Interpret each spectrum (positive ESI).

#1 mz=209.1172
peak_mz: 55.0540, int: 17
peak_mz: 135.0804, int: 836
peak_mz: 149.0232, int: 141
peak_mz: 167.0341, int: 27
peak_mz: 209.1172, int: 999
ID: The ion is C12H17O3+. Estimated probability 0.99. Eluted at 349 s. CE 23.
Assigned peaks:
  135.0804 = C9H11O+ (loss of C3H6O2)
  209.1172 = precursor

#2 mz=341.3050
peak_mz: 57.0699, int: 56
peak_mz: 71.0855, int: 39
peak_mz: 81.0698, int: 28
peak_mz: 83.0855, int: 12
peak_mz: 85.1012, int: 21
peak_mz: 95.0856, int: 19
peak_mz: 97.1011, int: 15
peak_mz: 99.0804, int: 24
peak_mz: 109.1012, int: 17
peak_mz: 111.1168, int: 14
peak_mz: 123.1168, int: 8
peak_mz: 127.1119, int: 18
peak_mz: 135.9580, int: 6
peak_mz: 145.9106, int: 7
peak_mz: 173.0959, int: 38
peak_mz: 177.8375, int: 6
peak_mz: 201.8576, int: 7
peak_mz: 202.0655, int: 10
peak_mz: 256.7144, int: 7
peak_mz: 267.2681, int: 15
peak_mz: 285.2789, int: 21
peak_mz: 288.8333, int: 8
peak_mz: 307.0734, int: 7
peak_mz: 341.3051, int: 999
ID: The ion is C21H41O3+. Estimated probability 0.96. Eluted at 349 s. CE 23.
Assigned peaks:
  57.0699 = C4H9+
  71.0855 = C5H11+
  81.0698 = C6H9+
  83.0855 = C6H11+
  85.1012 = C6H13+
  95.0856 = C7H11+
  97.1011 = C7H13+
  99.0804 = C6H11O+
  109.1012 = C8H13+
  111.1168 = C8H15+
  123.1168 = C9H15+
  127.1119 = C8H15O+
  267.2681 = C18H35O+ (loss of C3H6O2)
  285.2789 = C18H37O2+ (loss of C3H4O)
  341.3051 = precursor

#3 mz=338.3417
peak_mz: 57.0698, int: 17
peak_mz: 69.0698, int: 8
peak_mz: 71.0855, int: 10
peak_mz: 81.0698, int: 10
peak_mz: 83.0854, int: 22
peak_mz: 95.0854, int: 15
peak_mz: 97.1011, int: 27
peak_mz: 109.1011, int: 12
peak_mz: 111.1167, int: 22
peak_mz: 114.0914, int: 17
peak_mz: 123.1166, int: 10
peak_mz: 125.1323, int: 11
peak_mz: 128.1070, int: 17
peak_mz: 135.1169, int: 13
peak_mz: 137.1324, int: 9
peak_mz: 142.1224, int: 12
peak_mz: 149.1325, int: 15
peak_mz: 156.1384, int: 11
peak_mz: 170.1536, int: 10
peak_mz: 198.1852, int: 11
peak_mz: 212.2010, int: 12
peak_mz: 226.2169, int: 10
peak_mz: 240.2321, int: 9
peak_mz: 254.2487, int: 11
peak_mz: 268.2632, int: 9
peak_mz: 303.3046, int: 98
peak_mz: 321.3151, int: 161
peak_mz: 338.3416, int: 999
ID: Likely formula C22H43NO ([M+H]+, ion C22H44NO+). Likely class: Fatty Acyls. Estimated probability 1.00. Eluted at 358 s. CE 23.
Assigned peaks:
  57.0698 = C4H9+
  69.0698 = C5H9+
  71.0855 = C5H11+
  81.0698 = C6H9+
  83.0854 = C6H11+
  95.0854 = C7H11+
  97.1011 = C7H13+
  109.1011 = C8H13+
  111.1167 = C8H15+
  114.0914 = C6H12NO+
  123.1166 = C9H15+
  125.1323 = C9H17+
  128.1070 = C7H14NO+
  135.1169 = C10H15+
  137.1324 = C10H17+
  142.1224 = C8H16NO+
  149.1325 = C11H17+
  156.1384 = C9H18NO+
  170.1536 = C10H20NO+
  198.1852 = C12H24NO+
  212.2010 = C13H26NO+
  226.2169 = C14H28NO+
  240.2321 = C15H30NO+ (loss of C7H14)
  254.2487 = C16H32NO+ (loss of C6H12)
  268.2632 = C17H34NO+ (loss of C5H10)
  303.3046 = C22H39+ (loss of H2O + NH3)
  321.3151 = C22H41O+ (loss of NH3)
  338.3416 = precursor

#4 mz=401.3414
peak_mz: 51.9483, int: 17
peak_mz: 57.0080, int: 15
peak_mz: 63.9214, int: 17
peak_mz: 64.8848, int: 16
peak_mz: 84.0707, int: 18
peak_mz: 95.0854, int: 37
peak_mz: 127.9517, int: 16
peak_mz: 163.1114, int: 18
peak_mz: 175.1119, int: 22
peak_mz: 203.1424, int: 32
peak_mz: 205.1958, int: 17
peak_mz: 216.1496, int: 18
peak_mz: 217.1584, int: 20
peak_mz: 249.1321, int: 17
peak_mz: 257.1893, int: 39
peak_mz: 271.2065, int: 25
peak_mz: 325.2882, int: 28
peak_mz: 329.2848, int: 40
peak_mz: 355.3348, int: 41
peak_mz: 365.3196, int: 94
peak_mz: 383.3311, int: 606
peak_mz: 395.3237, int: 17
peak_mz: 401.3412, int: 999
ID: The ion is C27H45O2+. Likely class: Steroids and steroid derivatives. Estimated probability 1.00. Eluted at 358 s. CE 23.
Assigned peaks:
  95.0854 = C7H11+
  203.1424 = C14H19O+
  257.1893 = C18H25O+
  271.2065 = C19H27O+
  325.2882 = C24H37+ (loss of C3H8O2)
  355.3348 = C26H43+ (loss of CH2O2)
  365.3196 = C27H41+ (loss of 2 H2O)
  383.3311 = C27H43O+ (loss of H2O)
  401.3412 = precursor

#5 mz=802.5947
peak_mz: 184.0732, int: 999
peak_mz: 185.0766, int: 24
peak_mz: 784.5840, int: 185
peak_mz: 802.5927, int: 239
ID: [M+H]+ of PC 36:2;O, C44H84NO9P. Estimated probability 0.91. Eluted at 359 s. CE 23.
Assigned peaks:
  184.0732 = C5H15NO4P+
  784.5840 = C44H83NO8P+ (loss of H2O)
  802.5927 = precursor

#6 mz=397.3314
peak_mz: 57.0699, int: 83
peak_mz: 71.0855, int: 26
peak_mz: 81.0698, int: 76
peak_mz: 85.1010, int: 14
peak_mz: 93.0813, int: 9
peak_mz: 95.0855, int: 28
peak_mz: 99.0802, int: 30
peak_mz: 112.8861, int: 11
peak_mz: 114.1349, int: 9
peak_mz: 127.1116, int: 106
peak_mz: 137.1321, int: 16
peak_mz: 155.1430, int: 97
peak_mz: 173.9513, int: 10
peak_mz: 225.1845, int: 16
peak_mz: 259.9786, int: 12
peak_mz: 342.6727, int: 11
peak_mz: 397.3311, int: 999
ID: The ion is C24H45O4+. Likely class: Fatty Acyls. May be an in-source fragment. Estimated probability 0.99. Eluted at 359 s. CE 23.
Assigned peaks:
  57.0699 = C4H9+
  71.0855 = C5H11+
  81.0698 = C6H9+
  85.1010 = C6H13+
  95.0855 = C7H11+
  99.0802 = C6H11O+
  127.1116 = C8H15O+
  137.1321 = C10H17+
  155.1430 = C10H19O+
  225.1845 = C14H25O2+
  397.3311 = precursor

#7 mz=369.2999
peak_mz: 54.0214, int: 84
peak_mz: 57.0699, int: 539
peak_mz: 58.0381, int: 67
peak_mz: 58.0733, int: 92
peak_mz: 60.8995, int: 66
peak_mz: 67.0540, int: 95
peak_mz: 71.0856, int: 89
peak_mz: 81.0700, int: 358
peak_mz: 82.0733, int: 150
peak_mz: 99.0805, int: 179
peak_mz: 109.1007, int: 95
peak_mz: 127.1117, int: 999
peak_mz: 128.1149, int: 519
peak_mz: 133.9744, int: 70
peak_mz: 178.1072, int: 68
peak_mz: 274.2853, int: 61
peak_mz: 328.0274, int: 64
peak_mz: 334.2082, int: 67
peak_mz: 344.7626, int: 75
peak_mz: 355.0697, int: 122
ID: The ion is C22H41O4+. Likely class: Fatty Acyls. May be an in-source fragment. Estimated probability 0.96. Eluted at 367 s. CE 23.
Assigned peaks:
  57.0699 = C4H9+
  67.0540 = C5H7+
  71.0856 = C5H11+
  81.0700 = C6H9+
  99.0805 = C6H11O+
  109.1007 = C8H13+
  127.1117 = C8H15O+

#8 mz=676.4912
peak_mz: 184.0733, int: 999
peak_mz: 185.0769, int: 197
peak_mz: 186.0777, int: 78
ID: PC 28:1, C36H70NO8P, [M+H]+; phosphatidylcholine by its class-specific fragments. Sum composition; the individual chains are not resolved. Eluted at 369 s. CE 23.
Assigned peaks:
  184.0733 = C5H15NO4P+

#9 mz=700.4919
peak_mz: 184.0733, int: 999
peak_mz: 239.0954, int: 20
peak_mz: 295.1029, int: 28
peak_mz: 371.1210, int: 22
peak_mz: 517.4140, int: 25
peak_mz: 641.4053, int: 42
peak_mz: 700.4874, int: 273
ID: Lipid: PC 30:3 (C38H70NO8P, [M+H]+). Eluted at 369 s. CE 23.
Assigned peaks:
  184.0733 = C5H15NO4P+
  700.4874 = precursor

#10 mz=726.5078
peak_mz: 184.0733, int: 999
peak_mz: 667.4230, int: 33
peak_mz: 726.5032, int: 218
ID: [M+H]+ of PC 32:4, C40H72NO8P (rule-based lipid annotation). Eluted at 374 s. CE 23.
Assigned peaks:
  184.0733 = C5H15NO4P+
  726.5032 = precursor

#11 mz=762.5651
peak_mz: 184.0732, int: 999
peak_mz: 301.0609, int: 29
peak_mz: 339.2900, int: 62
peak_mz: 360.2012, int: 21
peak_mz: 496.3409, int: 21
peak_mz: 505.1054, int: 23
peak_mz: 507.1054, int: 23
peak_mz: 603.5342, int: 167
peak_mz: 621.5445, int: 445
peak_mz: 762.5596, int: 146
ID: The ion is C41H81NO9P+. Estimated probability 0.96. Eluted at 374 s. CE 23.
Assigned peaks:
  184.0732 = C5H15NO4P+
  339.2900 = C21H39O3+
  603.5342 = C39H71O4+
  621.5445 = C39H73O5+
  762.5596 = precursor

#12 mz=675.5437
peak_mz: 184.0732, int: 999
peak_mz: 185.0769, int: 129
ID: Likely formula C37H75N2O6P ([M+H]+, ion C37H76N2O6P+). Likely class: Sphingolipids. Estimated probability 0.98. Eluted at 378 s. CE 23.
Assigned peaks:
  184.0732 = C5H15NO4P+

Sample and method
Source: Homo sapiens
MS platform: Thermo Orbitrap Exploris 240
Strain: HFF-hTERT fibroblasts
Material: cultured fibroblast cells
Time: 24 hours post infection
Treatment: mock infection
Run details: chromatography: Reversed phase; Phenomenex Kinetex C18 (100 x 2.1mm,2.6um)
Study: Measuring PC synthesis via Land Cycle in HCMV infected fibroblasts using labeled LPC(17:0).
